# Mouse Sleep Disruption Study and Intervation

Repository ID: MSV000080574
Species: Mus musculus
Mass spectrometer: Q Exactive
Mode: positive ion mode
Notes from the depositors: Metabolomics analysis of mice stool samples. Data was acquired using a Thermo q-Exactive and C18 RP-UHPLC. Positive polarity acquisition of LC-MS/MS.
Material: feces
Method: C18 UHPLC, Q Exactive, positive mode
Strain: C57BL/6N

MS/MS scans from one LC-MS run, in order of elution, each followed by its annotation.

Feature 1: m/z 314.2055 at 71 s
149.060	100	C9H9O2+
70.065	48	C4H8N+
215.139	45	C10H19N2O3+ loss of C5H9NO
72.081	29	C4H10N+
105.033	19	C7H5O+
116.070	15	C5H10NO2+
314.206	14	precursor
86.096	14	C5H12N+
110.071	9	C5H8N3+
216.142	8
197.128	7	C10H17N2O2+
84.081	7	C5H10N+
169.133	6	C9H17N2O+
268.096	6
171.149	5	C9H19N2O+
129.102	3
199.144	3
152.057	3
209.026	3
163.043	2
130.086	2
147.112	2
132.102	2
248.900	2
Result: Likely formula C15H27N3O4 ([M+H]+, ion C15H28N3O4+).
Structure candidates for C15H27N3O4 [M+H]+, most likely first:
  Val-Val-Pro, CC(C)C(N)C(=O)NC(C(=O)N1CCCC1C(=O)O)C(C)C 0.19
  Val-Pro-Val, CC(C)C(N)C(=O)N1CCCC1C(=O)NC(C(=O)O)C(C)C 0.14
  Pro-Val-Val, CC(C)C(NC(=O)C(NC(=O)C1CCCN1)C(C)C)C(=O)O 0.05
  not listed 0.62

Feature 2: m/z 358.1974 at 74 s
86.096	100	C5H12N+
70.065	94	C4H8N+
181.097	65	C9H13N2O2+
132.102	60	C6H14NO2+
209.092	59	C10H13N2O3+
72.081	35	C4H10N+
116.071	18	C5H10NO2+
84.044	15	C4H6NO+
129.102	13	C6H13N2O+
229.154	10	C11H21N2O3+
182.099	9
340.186	5	C16H26N3O5+ loss of H2O
84.081	5	C5H10N+
210.095	5
143.082	4
102.055	4
90.977	3
87.100	3
199.108	3
339.201	3
227.103	3
185.165	3
187.107	3
217.155	3
88.040	3
110.071	3
215.139	3
147.112	2
69.070	2
152.070	2
243.137	2
180.111	2
109.129	2
82.000	2
321.058	2
Result: Likely formula C16H27N3O6 ([M+H]+, ion C16H28N3O6+). Likely class: Carboxylic acids and derivatives.
Structure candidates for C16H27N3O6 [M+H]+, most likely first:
  Pro-Glu-Ile, CCC(C)C(NC(=O)C(CCC(=O)O)NC(=O)C1CCCN1)C(=O)O 0.12
  Glu-Ile-Pro, CCC(C)C(NC(=O)C(N)CCC(=O)O)C(=O)N1CCCC1C(=O)O 0.03
  not listed 0.85

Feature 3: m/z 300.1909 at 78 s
70.065	100	C4H8N+
229.154	69	C11H21N2O3+ loss of C3H5NO
86.096	57	C5H12N+
141.102	51	C7H13N2O+
169.097	30	C8H13N2O2+
84.081	18	C5H10N+
72.081	16	C4H10N+
230.158	12
300.191	12	precursor
129.102	10	C6H13N2O+
89.060	6
130.086	5
74.060	5
242.150	4
156.077	4
110.071	4
147.113	4
244.166	3
84.044	3	C4H6NO+
170.098	3
88.039	3
163.042	3
253.121	3
116.070	3	C5H10NO2+
68.072	3
133.086	3
130.051	2
61.011	2
71.069	2
136.076	2
Result: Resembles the [M+H]+ spectrum of diprotin A (CCC(C)C(N)C(=O)N1CCCC1C(=O)NC(C(=O)O)C(C)CC, m/z 342.2387); the precursor differs by -C3H6. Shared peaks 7, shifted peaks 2. So [M+H]+ of C14H25N3O4. The scaffold is a hypothesis.

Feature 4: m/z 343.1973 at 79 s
70.065	100	C4H8N+
86.096	54	C5H12N+
229.154	41	C11H21N2O3+
185.092	32	C8H13N2O3+
163.075	25	C10H11O2+
309.144	22
200.139	22	C9H18N3O2+
105.034	21	C7H5O+
213.088	21	C9H13N2O4+
72.081	17	C4H10N+
267.134	14	C13H19N2O4+ loss of C2H8N2O
116.070	14	C5H10NO2+
155.081	12	C7H11N2O2+
84.081	12	C5H10N+
167.081	11	C8H11N2O2+
343.198	9	precursor
132.102	6	C6H14NO2+
326.169	5	C15H24N3O5+ loss of NH3
183.112	4	C9H15N2O2+
129.102	4	C6H13N2O+
212.103	4	C9H14N3O3+
201.105	4
125.071	4
88.039	4
196.059	4
239.139	3
153.102	3
228.134	3
130.086	3
84.044	3
102.055	3
155.117	3
173.092	3
308.160	2
87.100	2
124.043	2
Result: Likely formula C15H26N4O5 ([M+H]+, ion C15H27N4O5+).

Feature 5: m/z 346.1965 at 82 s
72.081	100	C4H10N+
86.096	71	C5H12N+
229.118	51	C10H17N2O4+
201.123	40	C9H17N2O3+
70.065	28	C4H8N+
199.180	21	C11H23N2O+
102.055	14	C4H8NO2+
183.113	12	C9H15N2O2+
169.134	10	C9H17N2O+
304.129	10
129.102	9	C6H13N2O+
227.176	7	C12H23N2O2+
84.081	7	C5H10N+
84.044	6	C4H6NO+
143.118	6	C7H15N2O+
118.086	6	C5H12NO2+
230.121	3
73.084	3
197.128	3
173.128	3
55.055	3
130.086	3
147.113	2
56.050	2
217.155	2
74.060	2
136.075	2
202.125	2
120.081	2
Result: Likely formula C15H27N3O6 ([M+H]+, ion C15H28N3O6+).

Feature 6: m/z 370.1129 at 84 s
162.055	100	C9H8NO2+
208.061	42	C10H10NO4+
190.050	32	C10H8NO3+
85.029	17	C4H5O2+
70.065	11	C4H8N+
86.097	10	C5H12N+
163.058	10
72.081	9	C4H10N+
84.081	8	C5H10N+
127.039	7	C6H7O3+
110.071	6
136.076	6	C8H10NO+
164.070	5	C9H10NO2+
84.045	5	C4H6NO+
113.071	3
116.071	3
97.029	3
209.064	3
69.034	3
204.065	2
187.107	2
129.102	2
Result: Likely formula C16H19NO9 ([M+H]+, ion C16H20NO9+).
Structure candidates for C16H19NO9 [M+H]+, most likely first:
  7-hydroxy-2-oxindole-3-acetic acid beta-glucoside, O=C(O)CC1C(=O)Nc2c(OC3OC(CO)C(O)C(O)C3O)cccc21 0.14
  not listed 0.86

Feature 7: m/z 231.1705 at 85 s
214.144	100	C11H20NO3+ loss of NH3
86.096	67	C5H12N+
100.076	44	C5H10NO+
231.170	33	precursor
168.138	27	C10H18NO+ loss of CH5NO2
72.081	23	C4H10N+
118.086	22	C5H12NO2+
132.102	14	C6H14NO2+ loss of C5H9NO
215.148	13
212.092	9
56.050	8	C3H6N+
208.955	8
196.133	7	C11H18NO2+ loss of H2O + NH3
84.081	7	C5H10N+
70.065	6	C4H8N+
101.059	5	C5H9O2+
184.097	5
101.079	3
116.071	3
213.160	3
129.102	3
112.076	2
87.100	2
Result: Likely formula C11H22N2O3 ([M+H]+, ion C11H23N2O3+). Likely class: Carboxylic acids and derivatives.
Structure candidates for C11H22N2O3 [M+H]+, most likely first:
  2-(5-aminopentanoylamino)-4-methylpentanoic acid, CC(C)CC(NC(=O)CCCCN)C(=O)O 0.36
  not listed 0.64

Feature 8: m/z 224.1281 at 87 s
224.128	100	precursor
165.055	43	C9H9O3+ loss of C3H9N
93.070	30	C7H9+
121.065	21	C8H9O+
155.975	19
58.066	16	C3H8N+
179.070	14	C10H11O3+ loss of C2H7N
200.973	14
113.964	12
177.956	12
84.081	11	C5H10N+
79.054	9	C6H7+
159.969	9
141.958	9
161.060	8	C10H9O2+ loss of C2H9NO
86.096	6	C5H12N+
170.060	6
156.982	5
60.081	5	C3H10N+
129.102	4
159.092	4
199.996	4
166.058	4
174.993	4
144.081	4	C10H10N+ loss of C2H8O3
132.081	4	C9H10N+ loss of C3H8O3
207.065	4
176.980	4
120.081	4	C8H10N+
119.050	4	C8H7O+
137.964	4
159.946	4
91.054	4	C7H7+
207.100	4	C12H15O3+ loss of NH3
153.959	2
69.070	2	C5H9+
Result: Composition C12H18NO3+; not identified further.

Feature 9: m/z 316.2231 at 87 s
86.097	100	C5H12N+
149.060	37	C9H9O2+
199.180	32	C11H23N2O+
70.065	24	C4H8N+
116.071	13	C5H10NO2+
72.081	11	C4H10N+
227.175	10	C12H23N2O2+ loss of C3H7NO2
229.155	9	C11H21N2O3+ loss of C4H9NO
84.081	8	C5H10N+
157.097	7	C7H13N2O2+
129.102	7	C6H13N2O+
185.092	6	C8H13N2O3+
203.139	5	C9H19N2O3+
60.045	5	C2H6NO+
299.099	5
87.100	5
105.033	5	C7H5O+
150.063	5
200.183	4
147.113	4
173.129	4
130.086	3
Result: Likely formula C15H29N3O4 ([M+H]+, ion C15H30N3O4+).

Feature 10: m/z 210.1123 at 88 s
210.112	100	precursor
96.044	34	C5H6NO+
149.060	25	C9H9O2+ loss of C2H7NO
120.081	18	C8H10N+ loss of C3H6O3
105.034	12	C7H5O+
150.066	12
192.102	11	C11H14NO2+ loss of H2O
168.077	10
70.065	9	C4H8N+
84.960	8
186.965	8
59.050	6	C3H7O+
118.050	4	C4H8NO3+ loss of C7H8
69.070	3	C5H9+
84.081	3	C5H10N+
86.097	3	C5H12N+
163.059	3
97.028	3	C5H5O2+
105.070	3	C8H9+
152.007	3
97.048	3
103.075	2	C5H11O2+
133.102	2	C10H13+ loss of CH3NO3
167.071	2	C9H11O3+ loss of C2H5N
107.049	2	C7H7O+
72.081	2	C4H10N+
91.055	2	C7H7+
119.086	2	C9H11+ loss of C2H5NO3
103.054	2	C8H7+
151.112	2	C10H15O+ loss of CHNO2
175.118	2
81.070	2	C6H9+
148.112	2	C10H14N+ loss of CH2O3
71.050	2	C4H7O+
182.117	2	C10H16NO2+ loss of CO
151.012	2
Result: Composition C11H16NO3+; not identified further.

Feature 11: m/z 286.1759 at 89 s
70.065	100	C4H8N+
127.087	77	C6H11N2O+
155.081	54	C7H11N2O2+
116.071	30	C5H10NO2+
86.096	27	C5H12N+
229.155	17	C11H21N2O3+ loss of C2H3NO
72.081	14	C4H10N+
286.176	13	precursor
143.118	11
84.081	9	C5H10N+
114.102	6
128.090	6
129.102	5	C6H13N2O+
142.123	5
71.069	5
128.107	4
144.102	3
75.056	3
Result: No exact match. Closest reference: diprotin A, CCC(C)C(N)C(=O)N1CCCC1C(=O)NC(C(=O)O)C(C)CC ([M+H]+ 342.2387), shifted by -56.0626 (-C4H8). 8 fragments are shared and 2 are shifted. So [M+H]+ of C13H23N3O4. Treat the relationship as a lead only.

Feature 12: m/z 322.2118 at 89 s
322.212	100	precursor
86.096	17	C5H12N+
278.222	13	C16H28N3O+ loss of CO2
151.123	11	C9H15N2+
280.201	7	C15H26N3O2+ loss of C2H2O
84.081	6	C5H10N+
72.081	6	C4H10N+
235.180	6	C14H23N2O+ loss of C3H5NO2
159.028	6
70.065	5	C4H8N+
144.080	4	C10H10N+
278.113	3
110.071	3	C5H8N3+
129.102	3	C6H13N2O+
279.225	3
234.196	2	C14H24N3+ loss of C3H4O3
84.044	2	C4H6NO+
116.070	2	C5H10NO2+
120.081	2	C8H10N+
276.207	2	C16H26N3O+ loss of CH2O2
281.204	1
69.070	1	C5H9+
130.086	1	C6H12NO2+
87.100	1
130.050	1	C5H8NO3+
236.212	1	C14H26N3+ loss of C3H2O3
60.045	1	C2H6NO+
304.201	1	C17H26N3O2+ loss of H2O
102.055	1	C4H8NO2+
152.126	1
147.113	1	C6H15N2O2+
260.103	1
277.211	1
236.184	1
136.075	1
174.077	1
Result: Likely formula C17H27N3O3 ([M+H]+, ion C17H28N3O3+). Likely class: Carboxylic acids and derivatives.

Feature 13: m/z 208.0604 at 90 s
162.055	100	C9H8NO2+ loss of CH2O2
208.060	17	precursor
163.058	11
84.960	4
Result: Likely formula C10H9NO4 ([M+H]+, ion C10H10NO4+).

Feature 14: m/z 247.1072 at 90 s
156.081	100	C11H10N+ loss of C2H5NO3
174.091	27	C11H12NO+ loss of C2H3NO2
124.087	24
230.081	24	C13H12NO3+ loss of NH3
86.097	21
230.048	20
247.109	18	precursor
84.081	17	C5H10N+
157.085	16
229.097	15	C13H13N2O2+ loss of H2O
70.065	13	C4H8N+
184.076	13	C12H10NO+ loss of CH5NO2
130.065	13	C9H8N+
188.070	12	C11H10NO2+ loss of C2H5NO
144.081	12	C10H10N+
129.102	11
170.060	10	C11H8NO+ loss of C2H7NO2
72.081	9	C4H10N+
183.091	7	C12H11N2+ loss of CH2O2 + H2O
102.055	7	C4H8NO2+
132.081	5	C9H10N+
184.043	5
224.928	5
120.080	4	C8H10N+
202.086	4
168.080	4
74.060	4
160.076	3
84.960	3
175.095	3
167.107	3
146.060	2
155.118	2
158.028	2
56.050	2
110.071	2
Result: Likely formula C13H14N2O3 ([M+H]+, ion C13H15N2O3+).
Structure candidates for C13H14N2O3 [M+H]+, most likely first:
  O=C(O)C1Cc2c([nH]c3ccccc23)C(CO)N1 0.43
  2-amino-5-(1H-indol-3-yl)-4-oxopentanoic acid, NC(CC(=O)Cc1c[nH]c2ccccc12)C(=O)O 0.04
  not listed 0.53

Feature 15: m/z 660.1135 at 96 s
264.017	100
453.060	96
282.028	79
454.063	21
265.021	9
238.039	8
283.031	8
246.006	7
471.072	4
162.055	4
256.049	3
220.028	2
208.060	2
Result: No annotation.

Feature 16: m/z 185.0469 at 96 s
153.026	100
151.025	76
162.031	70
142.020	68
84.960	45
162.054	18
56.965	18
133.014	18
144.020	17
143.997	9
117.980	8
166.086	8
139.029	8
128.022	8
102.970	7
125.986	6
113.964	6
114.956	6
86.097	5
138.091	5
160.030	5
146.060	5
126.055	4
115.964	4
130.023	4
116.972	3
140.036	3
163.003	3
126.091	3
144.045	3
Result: No confident match or formula.

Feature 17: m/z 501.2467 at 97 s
110.071	100	C5H8N3+
239.114	98	C10H15N4O3+
70.065	56	C4H8N+
166.098	48	C8H12N3O+
86.097	33	C5H12N+
195.087	32
263.138	28	C14H19N2O3+
211.119	22	C9H15N4O2+
483.235	20	C24H31N6O5+ loss of H2O
129.102	14	C6H13N2O+
72.081	13	C4H10N+
181.097	12	C9H13N2O2+
193.109	10	C9H13N4O+
84.081	10	C5H10N+
194.092	9	C9H12N3O2+
167.093	9	C7H11N4O+
116.071	8	C5H10NO2+
162.055	7	C9H8NO2+
240.117	7
136.076	5	C8H10NO+
229.155	4	C11H21N2O3+
209.093	4
215.138	3
221.103	3
120.081	3
111.075	3
84.045	3
201.123	3
83.061	3
501.245	3	precursor
484.237	3
264.141	3
127.086	3
155.082	3
260.197	2
171.113	2
Result: Likely formula C24H32N6O6 ([M+H]+, ion C24H33N6O6+). Likely class: Polypeptides.
Structure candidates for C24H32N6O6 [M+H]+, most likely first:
  CC(O)C(NC(=O)C(N)Cc1cnc[nH]1)C(=O)N1CCCC1C(=O)NC(Cc1ccccc1)C(=O)O (in silico) 0.21
  not listed 0.79

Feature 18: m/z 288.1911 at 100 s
143.118	100	C7H15N2O+
129.102	48	C6H13N2O+
86.096	42	C5H12N+
72.081	25	C4H10N+
171.113	19	C8H15N2O2+
264.018	16
75.055	13	C2H7N2O+
282.028	13
157.097	12	C7H13N2O2+
132.102	12	C6H14NO2+
118.086	9	C5H12NO2+
144.121	8
116.070	7	C5H10NO2+
238.039	5
117.074	4
70.065	4
84.081	3
130.106	3
87.100	3
283.031	3
265.021	3
271.164	2
157.133	2
130.086	2
203.139	2
Result: Likely formula C13H25N3O4 ([M+H]+, ion C13H26N3O4+).
Structure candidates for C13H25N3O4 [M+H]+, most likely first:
  Gly-Ile-Val, CCC(C)C(NC(=O)CN)C(=O)NC(C(=O)O)C(C)C 0.23
  Gly-Leu-Val, CC(C)CC(NC(=O)CN)C(=O)NC(C(=O)O)C(C)C 0.07
  not listed 0.70
